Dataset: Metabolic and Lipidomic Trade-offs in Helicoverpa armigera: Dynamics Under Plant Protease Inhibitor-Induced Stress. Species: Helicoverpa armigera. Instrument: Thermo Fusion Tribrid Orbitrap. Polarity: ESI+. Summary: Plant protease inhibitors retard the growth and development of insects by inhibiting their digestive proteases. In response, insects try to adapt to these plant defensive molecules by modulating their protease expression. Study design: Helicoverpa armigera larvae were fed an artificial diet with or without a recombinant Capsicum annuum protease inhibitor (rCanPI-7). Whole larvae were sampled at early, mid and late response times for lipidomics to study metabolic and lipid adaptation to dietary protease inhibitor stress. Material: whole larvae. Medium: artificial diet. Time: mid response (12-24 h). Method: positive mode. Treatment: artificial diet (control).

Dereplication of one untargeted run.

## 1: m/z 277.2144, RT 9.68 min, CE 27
277.214, 0.964 = C18H29O2+ precursor | 263.219, 0.196 | 221.152, 0.215 = C14H21O2+ loss of C4H8 | 217.194, 0.228 = C16H25+ loss of C2H4O2 | 195.808, 0.233 | 185.131, 0.222 | 171.116, 0.299 | 149.131, 0.644 = C11H17+ loss of C7H12O2 | 147.116, 0.441 = C11H15+ loss of C7H14O2 | 142.033, 0.237 | 135.116, 0.825 = C10H15+ loss of C8H14O2 | 133.100, 0.479 = C10H13+ loss of C8H16O2 | 131.084, 0.235 = C10H11+ loss of C8H18O2 | 121.100, 1.000 = C9H13+ loss of C9H16O2 | 119.085, 0.435 = C9H11+ loss of C9H18O2 | 115.151, 0.206 | 115.001, 0.208 | 107.085, 0.829 = C8H11+ loss of C10H18O2 | 105.069, 0.322 = C8H9+ loss of C10H20O2 | 95.085, 0.768 = C7H11+ loss of C11H18O2 | 93.069, 0.827 = C7H9+ loss of C11H20O2 | 81.069, 0.787 = C6H9+ loss of C12H20O2 | 79.054, 0.445 = C6H7+ loss of C12H22O2 | 77.000, 0.234
ID: Composition C18H29O2+; not identified further. Confidence 1.00.

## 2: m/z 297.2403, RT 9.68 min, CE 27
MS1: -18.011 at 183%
279.230, 0.429 = C18H31O2+ loss of H2O | 267.744, 0.096 | 264.183, 0.110 | 261.219, 0.244 = C18H29O+ loss of 2 H2O | 260.012, 0.095 | 243.209, 0.138 = C18H27+ loss of 3 H2O | 233.225, 0.125 = C17H29+ loss of CH2O2 + H2O | 183.137, 0.185 = C11H19O2+ loss of C7H14O | 173.131, 0.101 | 165.126, 0.122 = C11H17O+ loss of C7H16O2 | 153.127, 0.140 = C10H17O+ loss of C8H16O2 | 149.131, 0.156 = C11H17+ loss of C7H16O3 | 149.095, 0.164 = C10H13O+ loss of C8H20O2 | 147.116, 0.201 = C11H15+ loss of C7H18O3 | 139.110, 0.144 = C9H15O+ loss of C9H18O2 | 137.132, 0.190 = C10H17+ loss of C8H16O3 | 135.116, 0.334 = C10H15+ loss of C8H18O3 | 133.100, 0.225 = C10H13+ loss of C8H20O3 | 131.084, 0.145 = C10H11+ loss of C8H22O3 | 125.095, 0.281 = C8H13O+ loss of C10H20O2 | 123.116, 0.344 = C9H15+ loss of C9H18O3 | 121.100, 0.326 = C9H13+ loss of C9H20O3 | 119.085, 0.131 = C9H11+ loss of C9H22O3 | 113.095, 0.146 = C7H13O+ loss of C11H20O2 | 109.101, 0.636 = C8H13+ loss of C10H20O3 | 107.085, 0.400 = C8H11+ loss of C10H22O3 | 97.101, 0.307 = C7H13+ | 97.064, 0.149 = C6H9O+ | 95.085, 1.000 = C7H11+ | 93.069, 0.178 = C7H9+ | 85.100, 0.180 = C6H13+ | 83.085, 0.263 = C6H11+ | 82.921, 0.096 | 81.069, 0.785 = C6H9+ | 79.054, 0.232 = C6H7+
ID: Composition C18H33O3+; not identified further. Confidence 1.00.

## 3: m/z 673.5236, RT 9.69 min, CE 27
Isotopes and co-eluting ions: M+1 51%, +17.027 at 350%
184.072, 1.000 = C5H15NO4P+
ID: C37H74N2O6P+; most likely C37H73N2O6P as [M+H]+. No structure assigned. Confidence 1.00.

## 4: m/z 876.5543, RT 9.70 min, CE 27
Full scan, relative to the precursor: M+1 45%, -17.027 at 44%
599.499, 1.000 = C39H67O4+ | 577.515, 0.037 | 263.235, 0.032 | 121.100, 0.041 = C9H13+ | 109.100, 0.037 | 95.085, 0.040 | 81.070, 0.041 = C6H9+
ID: Fragments are those of a phosphatidylinositol. Mass fits PI 36:4, C45H79O13P, as [M+NH4]+.

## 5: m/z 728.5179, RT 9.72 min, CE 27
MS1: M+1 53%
184.072, 1.000 = C5H15NO4P+
ID: Lipid PC 32:3 (C40H74NO8P, [M+H]+); chains and positions are not fixed. Confidence 0.97.

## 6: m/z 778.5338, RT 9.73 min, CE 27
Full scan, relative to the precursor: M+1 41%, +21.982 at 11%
595.458, 0.031 | 184.072, 1.000 = C5H15NO4P+ | 86.096, 0.031
ID: Lipid: PC 36:6 (C44H76NO8P, [M+H]+).

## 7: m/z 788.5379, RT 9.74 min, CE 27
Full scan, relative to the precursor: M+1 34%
599.499, 1.000 = C39H67O4+ loss of C3H12NO6P | 263.235, 0.037 | 185.076, 0.036 | 184.072, 0.516 = C5H15NO4P+ | 109.100, 0.035 | 95.085, 0.040 | 81.069, 0.046 = C6H9+
ID: Composition C42H79NO10P+; not identified further. Confidence 0.92.

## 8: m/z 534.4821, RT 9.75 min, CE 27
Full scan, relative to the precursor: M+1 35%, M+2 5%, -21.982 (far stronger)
534.482, 1.000 = C32H65NNaO3+ precursor | 284.293, 0.027 = C18H38NO+ | 256.262, 0.648 = C16H34NO+ | 228.230, 0.026 = C14H30NO+
ID: Composition C32H65NNaO3+; not identified further. This ion alone may not settle the call. Confidence 0.97.

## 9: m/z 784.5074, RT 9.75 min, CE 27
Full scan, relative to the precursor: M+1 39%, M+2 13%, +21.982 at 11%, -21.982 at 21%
643.467, 0.034 | 599.499, 1.000 = C39H67O4+ loss of C3H8NO6P | 350.266, 0.039 | 337.272, 0.035 | 263.235, 0.064 = C18H31O+ | 184.072, 0.919 | 135.116, 0.034 | 123.116, 0.036 | 121.100, 0.040 | 109.101, 0.033 | 95.085, 0.079 = C7H11+ | 81.069, 0.073 = C6H9+
ID: Level 3: PS 36:4 | C42H74NO10P | [M+H]+.

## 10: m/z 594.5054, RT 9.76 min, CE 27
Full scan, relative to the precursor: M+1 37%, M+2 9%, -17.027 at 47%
559.469, 0.149 = C36H63O4+ loss of H2O + NH3 | 297.240, 0.075 = C18H33O3+ | 279.230, 1.000 = C18H31O2+ | 277.214, 0.287 = C18H29O2+ | 261.220, 0.175 = C18H29O+ | 259.204, 0.037 | 243.209, 0.080 = C18H27+ | 223.168, 0.037 | 209.152, 0.053 = C13H21O2+ | 195.137, 0.037 | 189.111, 0.066 = C9H17O4+ | 181.121, 0.035 | 173.131, 0.060 = C13H17+ | 173.116, 0.045 = C9H17O3+ | 171.100, 0.031 | 163.147, 0.044 = C12H19+ | 161.131, 0.041 = C12H17+ | 159.116, 0.037 | 155.106, 0.036 | 151.147, 0.042 = C11H19+ | 149.132, 0.084 = C11H17+ | 147.116, 0.058 = C11H15+ | 139.111, 0.037 | 137.132, 0.096 = C10H17+ | 135.116, 0.090 = C10H15+ | 133.100, 0.041 = C10H13+ | 125.095, 0.057 = C8H13O+ | 123.116, 0.101 = C9H15+ | 121.100, 0.084 = C9H13+ | 109.101, 0.135 = C8H13+ | 107.085, 0.050 = C8H11+ | 97.101, 0.056 = C7H13+ | 95.085, 0.191 = C7H11+ | 93.069, 0.031 | 83.085, 0.041 = C6H11+ | 81.069, 0.156 = C6H9+
ID: C36H68NO5+; most likely C36H64O5 as [M+NH4]+. No structure assigned. Class: Fatty Acyls. Confidence 0.97.

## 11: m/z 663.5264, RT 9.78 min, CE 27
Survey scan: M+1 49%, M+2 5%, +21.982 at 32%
551.325, 0.080 | 495.262, 0.128 | 407.288, 0.107 = C23H39N2O4+ | 390.261, 0.063 = C23H36NO4+ | 389.278, 0.030 | 344.256, 0.038 | 327.230, 0.051 | 278.246, 0.030 | 261.219, 0.289 = C18H29O+ | 243.209, 0.076 = C18H27+ | 184.072, 0.075 | 161.131, 0.032 | 149.132, 0.039 | 147.075, 0.668 = C5H11N2O3+ | 135.116, 0.063 = C10H15+ | 130.049, 1.000 = C5H8NO3+ | 129.065, 0.775 = C5H9N2O2+ | 121.100, 0.061 = C9H13+ | 102.054, 0.060 = C4H8NO2+ | 101.070, 0.108 = C4H9N2O+ | 95.085, 0.038 | 84.044, 0.153 = C4H6NO+ | 83.060, 0.090 = C4H7N2+
ID: C39H71N2O6+; most likely C39H70N2O6 as [M+H]+. No structure assigned. Class: Carboxylic acids and derivatives. Confidence 0.92.
Ranked candidates for C39H70N2O6 [M+H]+: CCCCCC=CCC=CC(CCCCCCC(=O)NC(CCC(N)=O)C(=O)O)OC(=O)CCCCCCCCCCCCCCC (in silico) (19%); something else (81%)

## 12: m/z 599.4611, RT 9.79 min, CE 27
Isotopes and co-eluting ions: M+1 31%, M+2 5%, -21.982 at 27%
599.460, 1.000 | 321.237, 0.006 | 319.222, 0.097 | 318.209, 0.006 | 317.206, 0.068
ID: C36H64NaO5+; most likely C36H64O5 as [M+Na]+. No structure assigned. This ion alone may not settle the call. Confidence 0.90.

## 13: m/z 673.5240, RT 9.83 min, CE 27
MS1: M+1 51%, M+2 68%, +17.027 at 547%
184.072, 1.000 = C5H15NO4P+
ID: sphingomyelin; SM 32:2;O2; C37H73N2O6P; [M+H]+.

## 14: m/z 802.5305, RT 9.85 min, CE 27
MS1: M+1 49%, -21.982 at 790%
802.531, 0.124 = C44H78NNaO8P+ precursor | 743.458, 0.231 = C41H69NaO8P+ loss of C3H9N | 619.466, 1.000 | 597.484, 0.188 | 184.072, 0.059 | 146.981, 0.512 = C2H5NaO4P+ | 86.096, 0.138 = C5H12N+
ID: C44H78NNaO8P+; most likely C44H78NO8P as [M+Na]+. No structure assigned. Class: Glycerophospholipids. Confidence 0.98.

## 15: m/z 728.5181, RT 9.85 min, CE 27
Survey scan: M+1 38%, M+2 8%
184.072, 1.000 = C5H15NO4P+
ID: Lipid PC 32:3 (C40H74NO8P, [M+H]+); chains and positions are not fixed. Confidence 0.97.

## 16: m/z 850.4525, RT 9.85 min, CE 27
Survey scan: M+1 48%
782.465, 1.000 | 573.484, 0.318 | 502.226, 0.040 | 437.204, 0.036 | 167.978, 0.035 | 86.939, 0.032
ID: No annotation.

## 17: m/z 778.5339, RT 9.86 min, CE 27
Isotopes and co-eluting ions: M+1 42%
595.458, 0.049 | 184.072, 1.000 = C5H15NO4P+ | 146.981, 0.051 | 86.096, 0.047 = C5H12N+
ID: C44H77NO8P+; most likely C44H76NO8P as [M+H]+. No structure assigned. Confidence 0.97.

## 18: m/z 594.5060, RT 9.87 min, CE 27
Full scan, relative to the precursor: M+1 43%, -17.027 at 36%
559.469, 0.094 = C36H63O4+ loss of H2O + NH3 | 297.241, 0.077 = C18H33O3+ | 279.230, 1.000 = C18H31O2+ | 278.218, 0.040 | 277.214, 0.259 = C18H29O2+ | 261.220, 0.173 = C18H29O+ | 259.204, 0.038 | 243.209, 0.090 = C18H27+ | 209.152, 0.050 = C13H21O2+ | 195.137, 0.068 = C12H19O2+ | 189.111, 0.035 | 179.142, 0.040 = C12H19O+ | 177.126, 0.040 = C12H17O+ | 173.131, 0.067 = C13H17+ | 165.126, 0.041 = C11H17O+ | 163.147, 0.052 = C12H19+ | 161.131, 0.059 = C12H17+ | 159.116, 0.047 = C12H15+ | 149.132, 0.099 = C11H17+ | 147.116, 0.072 = C11H15+ | 137.132, 0.099 = C10H17+ | 137.095, 0.037 | 135.116, 0.100 = C10H15+ | 133.100, 0.050 = C10H13+ | 125.095, 0.053 = C8H13O+ | 123.116, 0.106 = C9H15+ | 121.101, 0.069 = C9H13+ | 113.096, 0.036 | 109.101, 0.132 = C8H13+ | 107.085, 0.053 = C8H11+ | 99.080, 0.054 = C6H11O+ | 97.101, 0.047 = C7H13+ | 95.085, 0.219 = C7H11+ | 93.069, 0.046 = C7H9+ | 83.085, 0.037 | 81.069, 0.148 = C6H9+
ID: C36H68NO5+; most likely C36H64O5 as [M+NH4]+. No structure assigned. Confidence 0.97.
